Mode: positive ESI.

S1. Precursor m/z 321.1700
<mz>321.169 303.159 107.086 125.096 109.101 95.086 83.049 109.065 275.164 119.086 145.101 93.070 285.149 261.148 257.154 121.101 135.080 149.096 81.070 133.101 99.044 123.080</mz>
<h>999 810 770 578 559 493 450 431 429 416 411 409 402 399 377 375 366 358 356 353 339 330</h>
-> Composition C18H25O5+; not identified further. Observed at 7.5 min.
Peaks:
- 81.070: C6H9+
- 83.049: C5H7O+
- 93.070: C7H9+
- 95.086: C7H11+
- 99.044: C5H7O2+
- 107.086: C8H11+
- 109.065: C7H9O+
- 109.101: C8H13+
- 119.086: C9H11+
- 123.080: C8H11O+ loss of C10H14O4
- 125.096: C8H13O+ loss of C10H12O4
- 133.101: C10H13+ loss of C8H12O5
- 135.080: C9H11O+ loss of C9H14O4
- 145.101: C11H13+ loss of C7H12O5
- 149.096: C10H13O+ loss of C8H12O4
- 257.154: C17H21O2+ loss of CH2O2 + H2O
- 261.148: C16H21O3+ loss of C2H4O2
- 275.164: C17H23O3+ loss of CH2O2
- 285.149: C18H21O3+ loss of 2 H2O
- 303.159: C18H23O4+ loss of H2O
- 321.169: C18H25O5+ precursor

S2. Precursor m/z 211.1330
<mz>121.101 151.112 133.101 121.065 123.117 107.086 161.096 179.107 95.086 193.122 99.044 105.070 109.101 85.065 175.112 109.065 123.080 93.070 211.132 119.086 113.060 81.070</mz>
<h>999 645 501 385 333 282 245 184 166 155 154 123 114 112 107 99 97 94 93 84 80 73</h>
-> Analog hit: Walleminone | C=C1CC(O)C(O)C(C)C(=O)CC2C1CC2(C)C | [M+H]+ | delta -42.0470 | -C3H6. So [M+H]+ of C12H18O3. Treat the relationship as a lead only. Observed at 7.5 min.
Peaks:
- 81.070: C6H9+ loss of C6H10O3
- 85.065: C5H9O+ loss of C7H10O2
- 93.070: C7H9+ loss of C5H10O3
- 95.086: C7H11+ loss of C5H8O3
- 99.044: C5H7O2+ loss of C7H12O
- 105.070: C8H9+ loss of C4H10O3
- 107.086: C8H11+ loss of C4H8O3
- 109.065: C7H9O+ loss of C5H10O2
- 109.101: C8H13+ loss of C4H6O3
- 113.060: C6H9O2+ loss of C6H10O
- 119.086: C9H11+ loss of C3H8O3
- 121.065: C8H9O+ loss of C4H10O2
- 123.080: C8H11O+ loss of C4H8O2
- 123.117: C9H15+ loss of C3H4O3
- 133.101: C10H13+ loss of C2H6O3
- 151.112: C10H15O+ loss of C2H4O2
- 161.096: C11H13O+ loss of CH6O2
- 175.112: C12H15O+ loss of 2 H2O
- 179.107: C11H15O2+ loss of CH4O
- 193.122: C12H17O2+ loss of H2O
- 211.132: C12H19O3+ precursor

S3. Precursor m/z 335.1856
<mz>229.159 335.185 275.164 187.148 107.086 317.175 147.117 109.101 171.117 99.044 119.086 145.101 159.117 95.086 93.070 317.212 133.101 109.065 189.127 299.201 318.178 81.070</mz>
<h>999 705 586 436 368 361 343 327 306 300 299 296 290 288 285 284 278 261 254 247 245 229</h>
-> Composition C19H27O5+; not identified further. Observed at 7.7 min.
Peaks:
- 81.070: C6H9+
- 93.070: C7H9+
- 95.086: C7H11+
- 99.044: C5H7O2+
- 107.086: C8H11+
- 109.065: C7H9O+
- 109.101: C8H13+
- 119.086: C9H11+
- 133.101: C10H13+
- 145.101: C11H13+ loss of C8H14O5
- 147.117: C11H15+ loss of C8H12O5
- 159.117: C12H15+ loss of C7H12O5
- 171.117: C13H15+ loss of C6H12O5
- 187.148: C14H19+ loss of C5H8O5
- 189.127: C13H17O+ loss of C6H10O4
- 229.159: C16H21O+ loss of C3H6O4
- 275.164: C17H23O3+ loss of C2H4O2
- 317.175: C19H25O4+ loss of H2O
- 335.185: C19H27O5+ precursor

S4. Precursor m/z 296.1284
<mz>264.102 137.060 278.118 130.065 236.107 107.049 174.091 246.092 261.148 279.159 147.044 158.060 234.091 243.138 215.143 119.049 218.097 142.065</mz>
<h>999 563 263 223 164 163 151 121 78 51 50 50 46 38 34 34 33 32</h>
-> Composition C18H18NO3+; not identified further. Observed at 7.5 min.
Peaks:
- 107.049: C7H7O+ loss of C11H11NO2
- 130.065: C9H8N+ loss of C9H10O3
- 137.060: C8H9O2+ loss of C10H9NO
- 147.044: C9H7O2+ loss of C9H11NO
- 158.060: C10H8NO+ loss of C8H10O2
- 174.091: C11H12NO+ loss of C7H6O2
- 234.091: C16H12NO+ loss of C2H6O2
- 236.107: C16H14NO+ loss of C2H4O2
- 246.092: C17H12NO+ loss of CH6O2
- 264.102: C17H14NO2+ loss of CH4O
- 278.118: C18H16NO2+ loss of H2O

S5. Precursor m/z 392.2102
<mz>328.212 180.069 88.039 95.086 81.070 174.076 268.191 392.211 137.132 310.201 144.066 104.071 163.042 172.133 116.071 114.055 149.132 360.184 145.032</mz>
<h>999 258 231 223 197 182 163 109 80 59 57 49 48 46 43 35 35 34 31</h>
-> C18H34NO6S+; most likely C18H33NO6S as [M+H]+. No structure assigned. Observed at 7.8 min.
Peaks:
- 81.070: C6H9+
- 88.039: C3H6NO2+
- 95.086: C7H11+
- 104.071: C4H10NO2+
- 116.071: C5H10NO2+
- 137.132: C10H17+
- 144.066: C6H10NO3+
- 163.042: C6H11O3S+
- 172.133: C9H18NO2+
- 174.076: C7H12NO4+
- 180.069: C6H14NO3S+
- 268.191: C15H26NO3+ loss of C3H8O3S
- 310.201: C17H28NO4+ loss of CH6O2S
- 328.212: C17H30NO5+ loss of CH4OS
- 392.211: C18H34NO6S+ precursor

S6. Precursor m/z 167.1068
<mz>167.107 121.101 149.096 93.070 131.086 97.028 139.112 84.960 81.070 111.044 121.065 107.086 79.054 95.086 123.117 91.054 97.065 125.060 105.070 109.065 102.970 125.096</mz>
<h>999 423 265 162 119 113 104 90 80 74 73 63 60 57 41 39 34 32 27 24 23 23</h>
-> Composition C10H15O2+; not identified further. Observed at 7.7 min.
Peaks:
- 79.054: C6H7+ loss of C4H8O2
- 81.070: C6H9+ loss of C4H6O2
- 91.054: C7H7+ loss of C3H8O2
- 93.070: C7H9+ loss of C3H6O2
- 95.086: C7H11+ loss of C3H4O2
- 97.028: C5H5O2+ loss of C5H10
- 97.065: C6H9O+ loss of C4H6O
- 105.070: C8H9+ loss of C2H6O2
- 107.086: C8H11+ loss of C2H4O2
- 109.065: C7H9O+ loss of C3H6O
- 111.044: C6H7O2+ loss of C4H8
- 121.065: C8H9O+ loss of C2H6O
- 123.117: C9H15+ loss of CO2
- 125.060: C7H9O2+ loss of C3H6
- 125.096: C8H13O+ loss of C2H2O
- 131.086: C10H11+ loss of 2 H2O
- 139.112: C9H15O+ loss of CO
- 149.096: C10H13O+ loss of H2O
- 167.107: C10H15O2+ precursor

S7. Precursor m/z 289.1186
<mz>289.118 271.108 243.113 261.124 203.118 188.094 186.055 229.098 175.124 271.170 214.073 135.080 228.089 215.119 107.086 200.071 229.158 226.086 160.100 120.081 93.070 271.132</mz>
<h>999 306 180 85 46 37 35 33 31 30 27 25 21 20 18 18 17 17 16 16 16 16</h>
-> C15H17N2O4+; most likely C15H16N2O4 as [M+H]+. No structure assigned. Observed at 7.6 min.
Peaks:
- 93.070: C7H9+ loss of C8H8N2O4
- 107.086: C8H11+ loss of C7H6N2O4
- 120.081: C8H10N+ loss of C7H7NO4
- 135.080: C9H11O+ loss of C6H6N2O3
- 175.124: C11H15N2+ loss of C4H2O4
- 186.055: C11H8NO2+ loss of C4H9NO2
- 188.094: C11H12N2O+•
- 200.071: C12H10NO2+ loss of C3H7NO2
- 203.118: C12H15N2O+ loss of C3H2O3
- 215.119: C13H15N2O+ loss of C2H2O3
- 226.086: C14H12NO2+ loss of CH5NO2
- 229.098: C13H13N2O2+ loss of C2H4O2
- 243.113: C14H15N2O2+ loss of CH2O2
- 261.124: C14H17N2O3+ loss of CO
- 271.108: C15H15N2O3+ loss of H2O
- 289.118: C15H17N2O4+ precursor

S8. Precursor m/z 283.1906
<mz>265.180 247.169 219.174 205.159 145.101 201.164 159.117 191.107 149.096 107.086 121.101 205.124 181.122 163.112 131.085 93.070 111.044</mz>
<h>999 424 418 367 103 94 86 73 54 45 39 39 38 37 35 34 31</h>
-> C16H27O4+; most likely C16H26O4 as [M+H]+. No structure assigned. Observed at 7.7 min.
Peaks:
- 107.086: C8H11+ loss of C8H16O4
- 145.101: C11H13+ loss of C5H14O4
- 149.096: C10H13O+ loss of C6H14O3
- 201.164: C15H21+ loss of CH6O4
- 205.159: C14H21O+ loss of C2H6O3
- 219.174: C15H23O+ loss of CH2O2 + H2O
- 247.169: C16H23O2+ loss of 2 H2O
- 265.180: C16H25O3+ loss of H2O

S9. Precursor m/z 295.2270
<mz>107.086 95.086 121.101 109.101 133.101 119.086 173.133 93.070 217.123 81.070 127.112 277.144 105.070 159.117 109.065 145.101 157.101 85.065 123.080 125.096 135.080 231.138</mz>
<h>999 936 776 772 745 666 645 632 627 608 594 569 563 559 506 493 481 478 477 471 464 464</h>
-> No annotation. Observed at 7.6 min.

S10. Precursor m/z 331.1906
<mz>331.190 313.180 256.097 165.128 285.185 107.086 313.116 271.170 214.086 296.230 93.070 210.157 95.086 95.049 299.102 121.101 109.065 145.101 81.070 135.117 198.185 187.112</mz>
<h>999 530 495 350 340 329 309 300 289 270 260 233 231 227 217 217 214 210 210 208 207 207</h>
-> Composition C20H27O4+; not identified further. Observed at 7.6 min.
Peaks:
- 81.070: C6H9+
- 93.070: C7H9+
- 95.049: C6H7O+
- 95.086: C7H11+
- 107.086: C8H11+
- 109.065: C7H9O+
- 135.117: C10H15+ loss of C10H12O4
- 145.101: C11H13+ loss of C9H14O4
- 165.128: C11H17O+ loss of C9H10O3
- 187.112: C13H15O+ loss of C7H12O3
- 271.170: C18H23O2+ loss of C2H4O2
- 285.185: C19H25O2+ loss of CH2O2
- 313.180: C20H25O3+ loss of H2O
- 331.190: C20H27O4+ precursor

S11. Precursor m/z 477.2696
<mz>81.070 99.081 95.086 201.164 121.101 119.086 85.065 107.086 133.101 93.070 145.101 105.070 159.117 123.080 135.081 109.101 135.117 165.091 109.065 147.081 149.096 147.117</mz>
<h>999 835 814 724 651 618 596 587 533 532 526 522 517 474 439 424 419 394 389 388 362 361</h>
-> C23H41O10+; most likely C23H40O10 as [M+H]+. No structure assigned. Observed at 7.7 min.
Peaks:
- 81.070: C6H9+
- 85.065: C5H9O+
- 93.070: C7H9+
- 95.086: C7H11+
- 99.081: C6H11O+
- 105.070: C8H9+
- 107.086: C8H11+
- 109.065: C7H9O+
- 109.101: C8H13+
- 119.086: C9H11+
- 123.080: C8H11O+
- 133.101: C10H13+
- 135.081: C9H11O+
- 135.117: C10H15+
- 145.101: C11H13+
- 147.081: C10H11O+
- 147.117: C11H15+
- 149.096: C10H13O+
- 159.117: C12H15+
- 165.091: C10H13O2+
- 201.164: C15H21+

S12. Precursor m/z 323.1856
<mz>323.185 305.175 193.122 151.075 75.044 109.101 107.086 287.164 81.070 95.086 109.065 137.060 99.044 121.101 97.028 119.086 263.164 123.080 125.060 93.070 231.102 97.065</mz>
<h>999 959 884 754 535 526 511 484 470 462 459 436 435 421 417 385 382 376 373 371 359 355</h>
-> Composition C18H27O5+; not identified further. Observed at 7.6 min.
Peaks:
- 75.044: C3H7O2+
- 81.070: C6H9+
- 93.070: C7H9+
- 95.086: C7H11+
- 97.028: C5H5O2+
- 97.065: C6H9O+
- 99.044: C5H7O2+
- 107.086: C8H11+
- 109.065: C7H9O+
- 109.101: C8H13+
- 119.086: C9H11+
- 123.080: C8H11O+
- 125.060: C7H9O2+ loss of C11H18O3
- 137.060: C8H9O2+ loss of C10H18O3
- 151.075: C9H11O2+ loss of C9H16O3
- 193.122: C12H17O2+ loss of C6H10O3
- 263.164: C16H23O3+ loss of C2H4O2
- 287.164: C18H23O3+ loss of 2 H2O
- 305.175: C18H25O4+ loss of H2O
- 323.185: C18H27O5+ precursor

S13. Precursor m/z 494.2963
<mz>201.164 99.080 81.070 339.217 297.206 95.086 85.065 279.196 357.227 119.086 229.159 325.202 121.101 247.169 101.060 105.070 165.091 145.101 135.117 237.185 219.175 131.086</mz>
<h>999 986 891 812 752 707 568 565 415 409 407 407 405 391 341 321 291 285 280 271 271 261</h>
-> C23H44NO10+; most likely C23H40O10 as [M+NH4]+. No structure assigned. Observed at 7.7 min.
Peaks:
- 81.070: C6H9+
- 85.065: C5H9O+
- 95.086: C7H11+
- 99.080: C6H11O+
- 101.060: C5H9O2+
- 105.070: C8H9+
- 119.086: C9H11+
- 131.086: C10H11+
- 135.117: C10H15+
- 145.101: C11H13+
- 165.091: C10H13O2+
- 201.164: C15H21+
- 219.175: C15H23O+
- 229.159: C16H21O+
- 237.185: C15H25O2+
- 247.169: C16H23O2+
- 297.206: C17H29O4+ loss of C6H15NO6
- 357.227: C19H33O6+ loss of C4H11NO4

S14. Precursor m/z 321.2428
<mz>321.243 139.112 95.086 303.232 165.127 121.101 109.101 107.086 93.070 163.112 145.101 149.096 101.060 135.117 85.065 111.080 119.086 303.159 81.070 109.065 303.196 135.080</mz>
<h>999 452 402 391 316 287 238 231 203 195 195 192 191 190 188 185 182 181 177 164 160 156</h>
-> Composition C20H33O3+; not identified further. Observed at 7.8 min.
Peaks:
- 81.070: C6H9+
- 85.065: C5H9O+
- 93.070: C7H9+
- 95.086: C7H11+
- 101.060: C5H9O2+
- 107.086: C8H11+
- 109.065: C7H9O+
- 109.101: C8H13+
- 111.080: C7H11O+
- 119.086: C9H11+
- 135.080: C9H11O+ loss of C11H22O2
- 135.117: C10H15+ loss of C10H18O3
- 139.112: C9H15O+ loss of C11H18O2
- 145.101: C11H13+ loss of C9H20O3
- 149.096: C10H13O+ loss of C10H20O2
- 163.112: C11H15O+ loss of C9H18O2
- 165.127: C11H17O+ loss of C9H16O2
- 303.232: C20H31O2+ loss of H2O
- 321.243: C20H33O3+ precursor

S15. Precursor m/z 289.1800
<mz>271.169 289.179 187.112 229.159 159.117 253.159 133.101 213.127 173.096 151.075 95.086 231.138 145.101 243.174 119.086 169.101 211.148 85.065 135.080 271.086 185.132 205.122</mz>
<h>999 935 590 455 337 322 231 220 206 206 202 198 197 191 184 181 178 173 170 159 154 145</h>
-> Composition C18H25O3+; not identified further. Observed at 7.8 min.
Peaks:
- 85.065: C5H9O+
- 95.086: C7H11+ loss of C11H14O3
- 119.086: C9H11+ loss of C9H14O3
- 133.101: C10H13+ loss of C8H12O3
- 135.080: C9H11O+ loss of C9H14O2
- 145.101: C11H13+ loss of C7H12O3
- 151.075: C9H11O2+ loss of C9H14O
- 159.117: C12H15+ loss of C6H10O3
- 169.101: C13H13+ loss of C5H12O3
- 173.096: C12H13O+ loss of C6H12O2
- 185.132: C14H17+ loss of C4H8O3
- 187.112: C13H15O+ loss of C5H10O2
- 205.122: C13H17O2+ loss of C5H8O
- 211.148: C16H19+ loss of C2H6O3
- 213.127: C15H17O+ loss of C3H8O2
- 229.159: C16H21O+ loss of C2H4O2
- 231.138: C15H19O2+ loss of C3H6O
- 243.174: C17H23O+ loss of CH2O2
- 253.159: C18H21O+ loss of 2 H2O
- 271.169: C18H23O2+ loss of H2O
- 289.179: C18H25O3+ precursor

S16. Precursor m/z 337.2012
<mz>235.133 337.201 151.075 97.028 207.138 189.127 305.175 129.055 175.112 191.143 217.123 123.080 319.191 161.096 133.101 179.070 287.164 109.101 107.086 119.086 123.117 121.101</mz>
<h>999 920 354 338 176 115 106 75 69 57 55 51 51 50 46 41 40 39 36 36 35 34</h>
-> Composition C19H29O5+; not identified further. Observed at 7.5 min.
Peaks:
- 97.028: C5H5O2+
- 123.080: C8H11O+
- 129.055: C6H9O3+
- 133.101: C10H13+
- 151.075: C9H11O2+ loss of C10H18O3
- 161.096: C11H13O+ loss of C8H16O4
- 175.112: C12H15O+ loss of C7H14O4
- 179.070: C10H11O3+ loss of C9H18O2
- 189.127: C13H17O+ loss of C6H12O4
- 191.143: C13H19O+ loss of C6H10O4
- 207.138: C13H19O2+ loss of C6H10O3
- 217.123: C14H17O2+ loss of C5H12O3
- 235.133: C14H19O3+ loss of C5H10O2
- 305.175: C18H25O4+ loss of CH4O
- 319.191: C19H27O4+ loss of H2O
- 337.201: C19H29O5+ precursor

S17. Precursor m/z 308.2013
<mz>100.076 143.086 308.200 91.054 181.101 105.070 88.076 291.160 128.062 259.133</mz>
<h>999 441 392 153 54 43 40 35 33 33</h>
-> Composition C21H26NO+; not identified further. Observed at 7.6 min.
Possible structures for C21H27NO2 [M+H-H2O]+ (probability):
- 0.04 CCC(=O)N(C)CC(C)C(O)(Cc1ccccc1)c1ccccc1
- 0.03 3-methyl-4-morpholin-4-yl-1,2-diphenylbutan-2-ol, CC(CN1CCOCC1)C(O)(Cc1ccccc1)c1ccccc1
- 0.03 Norpropoxyphene, CCC(=O)OC(Cc1ccccc1)(c1ccccc1)C(C)CNC
- 0.90 not listed
Peaks:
- 88.076: C4H10NO+
- 91.054: C7H7+
- 100.076: C5H10NO+
- 105.070: C8H9+
- 143.086: C11H11+ loss of C10H15NO
- 181.101: C14H13+ loss of C7H13NO
- 308.200: C21H26NO+ precursor

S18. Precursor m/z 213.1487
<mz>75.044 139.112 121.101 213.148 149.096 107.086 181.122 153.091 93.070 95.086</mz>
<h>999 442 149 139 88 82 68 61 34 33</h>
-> Composition C12H21O3+; not identified further. Observed at 7.8 min.
Peaks:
- 75.044: C3H7O2+ loss of C9H14O
- 107.086: C8H11+ loss of C4H10O3
- 139.112: C9H15O+ loss of C3H6O2
- 149.096: C10H13O+ loss of C2H8O2
- 153.091: C9H13O2+ loss of C3H8O
- 181.122: C11H17O2+ loss of CH4O
- 213.148: C12H21O3+ precursor

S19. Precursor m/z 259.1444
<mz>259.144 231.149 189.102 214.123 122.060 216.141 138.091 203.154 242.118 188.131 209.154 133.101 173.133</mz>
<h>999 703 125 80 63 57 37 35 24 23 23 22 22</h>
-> C15H19N2O2+; most likely C15H18N2O2 as [M+H]+. No structure assigned. Observed at 7.5 min.
Peaks:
- 122.060: C7H8NO+ loss of C8H11NO
- 138.091: C8H12NO+ loss of C7H7NO
- 189.102: C11H13N2O+ loss of C4H6O
- 203.154: C13H19N2+ loss of C2O2
- 214.123: C14H16NO+ loss of CH3NO
- 231.149: C14H19N2O+ loss of CO
- 259.144: C15H19N2O2+ precursor

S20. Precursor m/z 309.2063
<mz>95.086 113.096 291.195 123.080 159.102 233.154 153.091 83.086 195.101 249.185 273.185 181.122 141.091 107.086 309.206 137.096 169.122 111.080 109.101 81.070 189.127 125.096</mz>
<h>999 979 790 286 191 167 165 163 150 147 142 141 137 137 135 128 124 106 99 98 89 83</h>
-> Composition C18H29O4+; not identified further. Observed at 7.5 min.
Peaks:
- 81.070: C6H9+
- 83.086: C6H11+
- 95.086: C7H11+
- 107.086: C8H11+
- 109.101: C8H13+
- 111.080: C7H11O+ loss of C11H18O3
- 113.096: C7H13O+ loss of C11H16O3
- 123.080: C8H11O+ loss of C10H18O3
- 125.096: C8H13O+ loss of C10H16O3
- 137.096: C9H13O+ loss of C9H16O3
- 141.091: C8H13O2+ loss of C10H16O2
- 153.091: C9H13O2+ loss of C9H16O2
- 159.102: C8H15O3+ loss of C10H14O
- 169.122: C10H17O2+ loss of C8H12O2
- 181.122: C11H17O2+ loss of C7H12O2
- 189.127: C13H17O+ loss of C5H12O3
- 195.101: C11H15O3+ loss of C7H14O
- 233.154: C15H21O2+ loss of C3H8O2
- 249.185: C16H25O2+ loss of C2H4O2
- 273.185: C18H25O2+ loss of 2 H2O
- 291.195: C18H27O3+ loss of H2O
- 309.206: C18H29O4+ precursor

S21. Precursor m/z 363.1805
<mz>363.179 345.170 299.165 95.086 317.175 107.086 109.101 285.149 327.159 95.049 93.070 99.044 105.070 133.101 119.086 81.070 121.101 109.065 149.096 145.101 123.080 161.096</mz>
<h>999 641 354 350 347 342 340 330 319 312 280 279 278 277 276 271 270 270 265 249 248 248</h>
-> C20H27O6+; most likely C20H26O6 as [M+H]+. No structure assigned. Observed at 7.6 min.
Peaks:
- 81.070: C6H9+
- 93.070: C7H9+
- 95.049: C6H7O+
- 95.086: C7H11+
- 99.044: C5H7O2+
- 105.070: C8H9+
- 107.086: C8H11+
- 109.065: C7H9O+
- 109.101: C8H13+
- 119.086: C9H11+
- 123.080: C8H11O+
- 133.101: C10H13+
- 145.101: C11H13+
- 149.096: C10H13O+
- 161.096: C11H13O+
- 285.149: C18H21O3+ loss of C2H6O3
- 299.165: C19H23O3+ loss of CH2O2 + H2O
- 317.175: C19H25O4+ loss of CH2O2
- 327.159: C20H23O4+ loss of 2 H2O
- 345.170: C20H25O5+ loss of H2O
- 363.179: C20H27O6+ precursor

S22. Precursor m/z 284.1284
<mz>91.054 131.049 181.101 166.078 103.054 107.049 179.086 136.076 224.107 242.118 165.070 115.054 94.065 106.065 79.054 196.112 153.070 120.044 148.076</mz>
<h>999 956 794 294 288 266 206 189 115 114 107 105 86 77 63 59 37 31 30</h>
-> C17H18NO3+; most likely C17H17NO3 as [M+H]+. No structure assigned. Observed at 7.7 min.
Peaks:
- 79.054: C6H7+
- 91.054: C7H7+ loss of C10H11NO3
- 94.065: C6H8N+ loss of C11H10O3
- 103.054: C8H7+ loss of C9H11NO3
- 106.065: C7H8N+ loss of C10H10O3
- 107.049: C7H7O+ loss of C10H11NO2
- 115.054: C9H7+ loss of C8H11NO3
- 131.049: C9H7O+ loss of C8H11NO2
- 136.076: C8H10NO+ loss of C9H8O2
- 165.070: C13H9+ loss of C4H9NO3
- 166.078: C13H10+•
- 179.086: C14H11+ loss of C3H7NO3
- 181.101: C14H13+ loss of C3H5NO3
- 196.112: C14H14N+ loss of C3H4O3
- 224.107: C15H14NO+ loss of C2H4O2
- 242.118: C15H16NO2+ loss of C2H2O

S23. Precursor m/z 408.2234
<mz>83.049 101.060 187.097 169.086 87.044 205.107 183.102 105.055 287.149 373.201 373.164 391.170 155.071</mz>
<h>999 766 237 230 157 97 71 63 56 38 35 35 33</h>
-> C18H34NO9+; most likely C18H30O9 as [M+NH4]+. No structure assigned. Observed at 7.6 min.
Peaks:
- 83.049: C5H7O+
- 87.044: C4H7O2+
- 101.060: C5H9O2+
- 105.055: C4H9O3+
- 169.086: C9H13O3+
- 183.102: C10H15O3+
- 187.097: C9H15O4+
- 205.107: C9H17O5+
- 287.149: C14H23O6+ loss of C4H11NO3

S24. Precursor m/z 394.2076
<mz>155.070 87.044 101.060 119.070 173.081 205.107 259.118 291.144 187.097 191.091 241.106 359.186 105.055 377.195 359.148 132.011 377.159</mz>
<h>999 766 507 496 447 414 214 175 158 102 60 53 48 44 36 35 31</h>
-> C17H32NO9+; most likely C17H28O9 as [M+NH4]+. No structure assigned. Observed at 7.5 min.
Peaks:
- 87.044: C4H7O2+
- 101.060: C5H9O2+
- 105.055: C4H9O3+
- 119.070: C5H11O3+
- 155.070: C8H11O3+
- 173.081: C8H13O4+
- 187.097: C9H15O4+
- 191.091: C8H15O5+
- 205.107: C9H17O5+ loss of C8H15NO4
- 259.118: C12H19O6+ loss of C5H13NO3
- 291.144: C13H23O7+ loss of C4H9NO2

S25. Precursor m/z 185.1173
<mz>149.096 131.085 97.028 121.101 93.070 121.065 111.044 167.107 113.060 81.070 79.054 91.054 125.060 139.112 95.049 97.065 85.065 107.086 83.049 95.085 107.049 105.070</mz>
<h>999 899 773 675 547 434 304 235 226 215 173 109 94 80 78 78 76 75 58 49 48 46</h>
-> C10H17O3+; most likely C10H16O3 as [M+H]+. No structure assigned. Observed at 7.7 min.
Peaks:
- 79.054: C6H7+ loss of C4H10O3
- 81.070: C6H9+ loss of C4H8O3
- 83.049: C5H7O+ loss of C5H10O2
- 85.065: C5H9O+ loss of C5H8O2
- 91.054: C7H7+ loss of C3H10O3
- 93.070: C7H9+ loss of C3H8O3
- 95.049: C6H7O+ loss of C4H10O2
- 95.085: C7H11+ loss of C3H6O3
- 97.028: C5H5O2+ loss of C5H12O
- 97.065: C6H9O+ loss of C4H8O2
- 105.070: C8H9+ loss of C2H8O3
- 107.049: C7H7O+ loss of C3H10O2
- 107.086: C8H11+ loss of C2H6O3
- 111.044: C6H7O2+ loss of C4H10O
- 113.060: C6H9O2+ loss of C4H8O
- 121.065: C8H9O+ loss of C2H8O2
- 125.060: C7H9O2+ loss of C3H8O
- 131.085: C10H11+ loss of 3 H2O
- 139.112: C9H15O+ loss of CH2O2
- 149.096: C10H13O+ loss of 2 H2O
- 167.107: C10H15O2+ loss of H2O

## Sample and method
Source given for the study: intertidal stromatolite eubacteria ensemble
Instrument: Q Exactive
Preparation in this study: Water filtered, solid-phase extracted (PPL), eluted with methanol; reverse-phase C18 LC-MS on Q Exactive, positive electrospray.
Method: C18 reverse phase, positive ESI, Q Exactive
Setting: stromatolite barrage pool
Material: pool water (dissolved organic matter)
Site: S10
Study: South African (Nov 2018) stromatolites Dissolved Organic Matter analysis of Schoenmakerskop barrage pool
